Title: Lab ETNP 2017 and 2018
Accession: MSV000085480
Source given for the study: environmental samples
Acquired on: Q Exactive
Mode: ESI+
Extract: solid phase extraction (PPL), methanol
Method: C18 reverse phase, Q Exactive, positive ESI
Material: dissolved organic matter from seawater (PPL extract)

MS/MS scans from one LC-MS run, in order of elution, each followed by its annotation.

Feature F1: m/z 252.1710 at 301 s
  81.0701;9
  86.0350;42
  93.0701;10 "C7H9+"
  101.0599;36 "C5H9O2+"
  107.0857;30 "C8H11+"
  109.1014;11 "C8H13+"
  119.0855;10 "C9H11+"
  121.1011;9
  133.1012;8
  135.1172;11 "C10H15+"
  137.0598;10 "C8H9O2+"
  147.1169;31 "C11H15+"
  149.1327;14 "C11H17+"
  151.0757;12 "C9H11O2+"
  164.0819;9
  164.1433;17 "C11H18N+ loss of C2H4N2O2"
  173.1335;10
  175.1120;56 "C12H15O+ loss of CH7N3O"
  175.1479;20
  178.0975;34 "C9H12N3O+ loss of C4H10O"
  192.1142;14 "C10H14N3O+ loss of C3H8O"
  206.1651;8
  209.1535;14
  217.1591;11
  234.1606;242 "C13H20N3O+ loss of H2O"
  235.1441;17 "C13H19N2O2+ loss of NH3"
  235.1692;13
  252.1709;999 "C13H22N3O2+ precursor"
Call: Likely formula C13H21N3O2 ([M+H]+, ion C13H22N3O2+).

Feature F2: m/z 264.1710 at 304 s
  84.0445;29 "C4H6NO+"
  100.0869;27 "C4H10N3+"
  102.0550;187 "C4H8NO2+"
  105.0698;22 "C8H9+"
  109.1015;7
  119.0857;7
  121.1011;7
  126.0665;19 "C5H8N3O+"
  131.0857;7
  133.1010;6
  144.0770;22 "C5H10N3O2+"
  144.0938;7
  145.1013;20 "C11H13+"
  159.1169;210 "C12H15+"
  161.1329;13 "C12H17+"
  162.1280;6
  163.1118;42 "C11H15O+"
  163.1236;10 "C10H15N2+"
  166.0866;9 "C9H12NO2+ loss of C5H10N2"
  187.1117;55 "C13H15O+ loss of CH7N3O"
  201.1642;10
  204.1501;51 "C12H18N3+ loss of C2H4O2"
  205.1230;13 "C13H17O2+ loss of CH5N3"
  205.1575;10
  208.1085;32 "C10H14N3O2+ loss of C4H8"
  246.1858;8
  247.1696;6
  264.1707;999 "C14H22N3O2+ precursor"
Call: Composition C14H22N3O2+; not identified further. Another ion of the same compound would help confirm this.

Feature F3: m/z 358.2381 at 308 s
  123.0808;12 "C8H11O+"
  135.0805;11 "C9H11O+"
  146.0964;14 "C10H12N+"
  148.1121;105 "C10H14N+"
  176.1162;13
  199.1808;16
  200.1621;11
  245.1774;23 "C16H23NO+•"
  300.1956;11 "C19H26NO2+ loss of C3H6O"
  317.1444;18
  323.1488;15
  330.2432;17 "C21H32NO2+ loss of CO"
  340.1933;12
  340.2285;13 "C22H30NO2+ loss of H2O"
  358.2382;999 "C22H32NO3+ precursor"
Call: Tentative composition C22H32NO3+.
Structure candidates for C22H31NO3 [M+H]+, most likely first: 14% C=CCCOCC(C)C1(CC=C)OC(c2ccccc2)C(C)N(C)C1=O | 7% Songorine, C=C1C2CC3(C1O)C1CC4C5(C)CCC(O)C4(C1N(CC)C5)C3CC2=O | 3% O=C(O)c1ccc2c(c1)CCCCN2C(=O)CCCCC1CCCCC1 | 76% something else

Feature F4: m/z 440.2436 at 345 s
  91.0545;21 "C7H7+"
  95.0493;15
  105.0701;26 "C8H9+"
  122.0967;102 "C8H12N+"
  131.0856;78 "C10H11+"
  133.1013;35 "C10H13+"
  137.0597;19
  145.1017;18
  147.0806;15
  150.0918;124 "C9H12NO+"
  159.0806;24 "C11H11O+"
  161.0604;75 "C10H9O2+"
  177.0908;28 "C11H13O2+"
  189.0908;16
  202.1228;42 "C13H16NO+"
  204.1386;20 "C13H18NO+"
  246.1480;16
  288.1596;16
  313.1427;15
  369.1716;17
  376.2262;19
  378.2411;14
  399.1448;15
  404.2224;37 "C26H30NO3+ loss of 2 H2O"
  405.1487;17
  405.1959;23
  422.2337;494 "C26H32NO4+ loss of H2O"
  440.2440;999 "C26H34NO5+ precursor"
Call: Composition C26H34NO5+; not identified further.

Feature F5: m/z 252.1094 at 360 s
  85.0761;7
  104.1070;6
  151.0618;9
  179.0567;9
  180.0645;14
  181.0957;5
  194.0664;8
  207.0512;22 "C8H7N4O3+ loss of C2H7N"
  208.0592;8
  209.0909;373 "C8H11N5O2+•"
  224.1142;27 "C9H14N5O2+ loss of CO"
  237.0858;168 "C9H11N5O3+•"
  252.1093;999 "C10H14N5O3+ precursor"
Call: Tentative composition C10H14N5O3+.

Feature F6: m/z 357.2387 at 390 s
  79.0545;19
  83.0858;26
  93.0700;20
  95.0856;24
  97.1014;42 "C7H13+"
  107.0859;94 "C8H11+"
  109.0653;19
  124.1123;46 "C8H14N+"
  125.0960;107 "C8H13O+"
  135.0805;89 "C9H11O+"
  142.1229;53 "C8H16NO+"
  147.1172;21
  152.1075;44 "C9H14NO+"
  153.0910;85 "C9H13O2+"
  157.1002;19
  159.1171;20
  169.1339;102 "C9H17N2O+"
  170.1178;999 "C9H16NO2+"
  185.1324;23
  187.1444;176 "C9H19N2O2+"
  188.1287;35
  195.1181;23
  207.1179;20
  209.1325;22
  311.1668;31
  322.1729;24
  339.1638;30
  339.2013;19
Call: Likely formula C18H32N2O5 ([M+H]+, ion C18H33N2O5+).
Structure candidates for C18H32N2O5 [M+H]+, most likely first: 19% NC(=O)CCCCCCCC(=O)NC(=O)CCCCCCCC(=O)O (in silico) | 81% something else

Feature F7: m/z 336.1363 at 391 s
  83.0491;19
  105.0695;21
  136.0759;24
  137.0843;23
  145.1010;30
  150.0910;21
  164.0715;19
  173.0963;22
  175.0996;41
  176.1073;44 "C11H14NO+"
  190.0864;215 "C11H12NO2+"
  208.0968;21
  254.1527;71
  255.1379;42 "C17H19O2+ loss of CH4ClNO"
  262.1005;24
  267.1261;47
  272.1678;19
  273.1486;32
  282.1475;118
  290.1306;83 "C17H21ClNO+ loss of CH2O2"
  290.1770;21
  295.1662;19
  300.1600;21
  301.1449;44
  318.1260;999 "C18H21ClNO2+ loss of H2O"
  318.1700;103
  319.1556;47
  336.1367;828 "C18H23ClNO3+ precursor"
Call: Likely formula C18H22ClNO3 ([M+H]+, ion C18H23ClNO3+).

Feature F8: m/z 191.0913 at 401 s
  85.9085;18
  91.0753;30
  93.0705;22
  101.0235;999 "C4H5O3+ loss of C4H10O2"
  102.0915;23
  105.9632;238
  116.9666;106
  119.0341;51 "C4H7O4+ loss of C4H8O"
  121.1015;31
  131.0853;26
  139.9822;181
  145.1015;82
  149.0959;23
  149.9535;49
  150.0139;24
  150.0267;22
  159.0655;86 "C7H11O4+ loss of CH4O"
  167.9635;69
  167.9775;215
  168.0258;53
  173.0963;41
Call: Likely formula C8H14O5 ([M+H]+, ion C8H15O5+).
Structure candidates for C8H14O5 [M+H]+, most likely first: 49% 4-(3-methoxypropoxy)-4-oxobutanoic acid, COCCCOC(=O)CCC(=O)O | 7% 4-(2-methoxypropoxy)-4-oxobutanoic acid, COC(C)COC(=O)CCC(=O)O | 6% 4-(4-hydroxybutoxy)-4-oxobutanoic acid, O=C(O)CCC(=O)OCCCCO | 38% something else

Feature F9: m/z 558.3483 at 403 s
  77.9999;13
  83.0859;15
  89.0598;121 "C4H9O2+"
  97.1014;50 "C7H13+"
  99.0442;25
  100.9423;16
  101.8932;14
  107.0857;21
  119.0846;13
  123.0806;18
  125.0964;57 "C8H13O+"
  133.0862;59 "C6H13O3+"
  177.1128;30
  215.1281;999 "C11H19O4+"
  259.1538;131 "C13H23O5+"
  303.1808;114 "C15H27O6+"
  347.2071;42
  431.0320;14
  523.2379;19
  523.3096;64
Call: Likely formula C25H48O12 ([M+NH4]+, ion C25H52NO12+).
Structure candidates for C25H48O12 [M+NH4]+, most likely first: 13% O=C(O)CCCCCCCC(=O)OCCOCCOCCOCCOCCOCCOCCOCCO (in silico) | 9% O=C(CCCCCCCC(=O)OCCOCCOCCOCCO)OCCOCCOCCOCCO (in silico) | 78% something else

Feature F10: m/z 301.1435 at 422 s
  95.0855;107 "C7H11+"
  119.0856;103 "C9H11+"
  133.1013;101 "C10H13+"
  135.0806;121 "C9H11O+"
  147.0799;110 "C10H11O+"
  157.1009;122 "C12H13+"
  159.0810;89 "C11H11O+"
  169.1012;106 "C13H13+"
  171.1170;162 "C13H15+"
  181.1018;152 "C14H13+"
  195.1167;275 "C15H15+"
  197.0967;102 "C14H13O+"
  197.1331;100 "C15H17+"
  199.1120;607 "C14H15O+"
  209.1330;155 "C16H17+ loss of C2H4O4"
  211.1123;99 "C15H15O+ loss of C3H6O3"
  213.1278;379 "C15H17O+ loss of C3H4O3"
  223.1125;234 "C16H15O+ loss of C2H6O3"
  227.1435;124 "C16H19O+ loss of C2H2O3"
  237.1278;168 "C17H17O+ loss of CH2O2 + H2O"
  239.1427;100 "C17H19O+ loss of CH2O3"
  241.1227;960 "C16H17O2+ loss of C2H4O2"
  255.1384;459 "C17H19O2+ loss of CH2O2"
  259.0974;195 "C15H15O4+ loss of C3H6"
  259.1322;357 "C16H19O3+ loss of C2H2O"
  283.1334;337 "C18H19O3+ loss of H2O"
  283.1669;108
  301.1445;999 "C18H21O4+ precursor"
Call: Composition C18H21O4+; not identified further.

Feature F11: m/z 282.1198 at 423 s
  123.0809;11
  163.0620;10
  181.0721;23
  193.1103;24
  194.1044;15
  208.1195;205 "C9H14N5O+ loss of C2H2O3"
  223.1067;55
  236.1145;999 "C10H14N5O2+ loss of CH2O2"
  267.0965;153 "C10H13N5O4+•"
  282.1198;493 "C11H16N5O4+ precursor"
Call: Likely formula C11H15N5O4 ([M+H]+, ion C11H16N5O4+).

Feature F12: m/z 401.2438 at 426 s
  93.0699;11 "C7H9+"
  95.0856;13 "C7H11+"
  107.0855;11 "C8H11+"
  133.1011;11 "C10H13+"
  135.0804;11 "C9H11O+"
  159.0807;11 "C11H11O+"
  195.1168;11 "C15H15+"
  215.1196;10
  229.1344;13 "C14H17N2O+"
  233.1287;45 "C13H17N2O2+"
  245.1296;28 "C14H17N2O2+"
  247.1450;29 "C14H19N2O2+"
  258.1362;12
  259.1447;39 "C15H19N2O2+"
  285.1223;12
  295.1704;11 "C20H23O2+"
  319.1713;11
  323.2101;12
  337.1794;20 "C22H25O3+ loss of CH8N2O"
  341.2226;119 "C21H29N2O2+ loss of C2H4O2"
  355.1904;11 "C22H27O4+ loss of CH6N2"
  355.2365;19
  365.1750;13
  365.2200;25
  383.1495;10
  383.1856;21
  383.2324;133 "C23H31N2O3+ loss of H2O"
  401.2437;999 "C23H33N2O4+ precursor"
Call: Formula only (level 4): C23H32N2O4, [M+H]+.
